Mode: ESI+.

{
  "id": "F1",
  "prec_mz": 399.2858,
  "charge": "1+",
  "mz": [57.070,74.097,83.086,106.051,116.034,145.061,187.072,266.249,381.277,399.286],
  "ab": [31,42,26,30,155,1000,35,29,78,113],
  "ion": ["","C4H12N+","","","C4H6NO3+","C5H9N2O3+","","","","C21H39N2O5+ (precursor)"]
}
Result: Composition C21H39N2O5+; not identified further. Class: Carboxylic acids and derivatives. RT 11.0 min.

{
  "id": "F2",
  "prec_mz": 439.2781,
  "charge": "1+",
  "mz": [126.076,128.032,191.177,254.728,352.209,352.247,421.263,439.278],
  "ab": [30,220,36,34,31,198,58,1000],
  "ion": ["","C3H7NNaO3+","","","C17H31NNaO5+ (loss of C4H9NO)","C18H35NNaO4+ (loss of C3H5NO2)","","C21H40N2NaO6+ (precursor)"]
}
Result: Ion C21H40N2NaO6+, likely [M+Na]+ of C21H40N2O6; structure open. RT 11.0 min.
Possible structures for C21H40N2O6 [M+Na]+ (probability): CCCCCCCCCCCCCC(O)CC(=O)NCC(=O)NC(CO)C(=O)O (in silico), p=0.07 | CC(C)CCCCCCCCCCC(O)CC(=O)NCC(=O)NC(CO)C(=O)O (in silico), p=0.05 | not listed, p=0.88

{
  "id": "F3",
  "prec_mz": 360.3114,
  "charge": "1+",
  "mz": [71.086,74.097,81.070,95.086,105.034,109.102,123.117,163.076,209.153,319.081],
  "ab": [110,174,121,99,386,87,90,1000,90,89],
  "ion": ["C5H11+","","C6H9+","C7H11+","C7H5O+","C8H13+","C9H15+","","",""]
}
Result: Formula only (level 4): ion C20H42NO4+; adduct uncertain. RT 11.2 min.

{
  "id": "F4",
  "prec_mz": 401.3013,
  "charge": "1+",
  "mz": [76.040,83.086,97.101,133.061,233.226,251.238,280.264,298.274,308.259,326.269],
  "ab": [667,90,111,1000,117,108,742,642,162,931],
  "ion": ["C2H6NO2+","C6H11+","C7H13+","C4H9N2O3+","C17H29+ (loss of C4H12N2O5)","C17H31O+ (loss of C4H10N2O4)","C18H34NO+ (loss of C3H7NO4)","C18H36NO2+ (loss of C3H5NO3)","C19H34NO2+ (loss of C2H7NO3)","C19H36NO3+ (loss of C2H5NO2)"]
}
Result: Ion C21H41N2O5+, likely [M+H]+ of C21H40N2O5; structure open. RT 11.3 min.
Possible structures for C21H40N2O5 [M+H]+ (probability): CCCCCCCCCCCCCCC(O)CC(=O)NCC(=O)NCC(=O)O (in silico), p=0.11 | not listed, p=0.89

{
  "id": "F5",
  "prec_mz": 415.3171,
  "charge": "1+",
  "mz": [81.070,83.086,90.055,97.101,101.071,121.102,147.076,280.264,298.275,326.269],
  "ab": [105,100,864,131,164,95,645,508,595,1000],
  "ion": ["C6H9+","C6H11+","C3H8NO2+","C7H13+","C4H9N2O+","C9H13+","C5H11N2O3+","C18H34NO+ (loss of C4H9NO4)","C18H36NO2+ (loss of C4H7NO3)","C19H36NO3+ (loss of C3H7NO2)"]
}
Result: Ion C22H43N2O5+, likely [M+H]+ of C22H42N2O5; structure open. RT 11.3 min.

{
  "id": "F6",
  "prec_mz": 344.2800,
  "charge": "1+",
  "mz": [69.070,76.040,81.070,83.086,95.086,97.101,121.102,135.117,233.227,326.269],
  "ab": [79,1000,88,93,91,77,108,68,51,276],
  "ion": ["C5H9+","C2H6NO2+","C6H9+","C6H11+","C7H11+","C7H13+","C9H13+","C10H15+","C17H29+ (loss of C2H9NO4)","C19H36NO3+ (loss of H2O)"]
}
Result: Composition C19H38NO4+; not identified further. Class: Carboxylic acids and derivatives. RT 11.5 min.

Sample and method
Organism or sample type: Bacteroides cellulosilyticus
Acquired on: Q Exactive
Preparation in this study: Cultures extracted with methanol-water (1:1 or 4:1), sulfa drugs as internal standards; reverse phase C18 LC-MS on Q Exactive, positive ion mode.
Extract: methanol-water 1:1
Material: bacterial culture
Method: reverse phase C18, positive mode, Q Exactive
Time: 72 h
Medium: PBS 1x enriched with chemical compounds
Setting: anaerobic
Study: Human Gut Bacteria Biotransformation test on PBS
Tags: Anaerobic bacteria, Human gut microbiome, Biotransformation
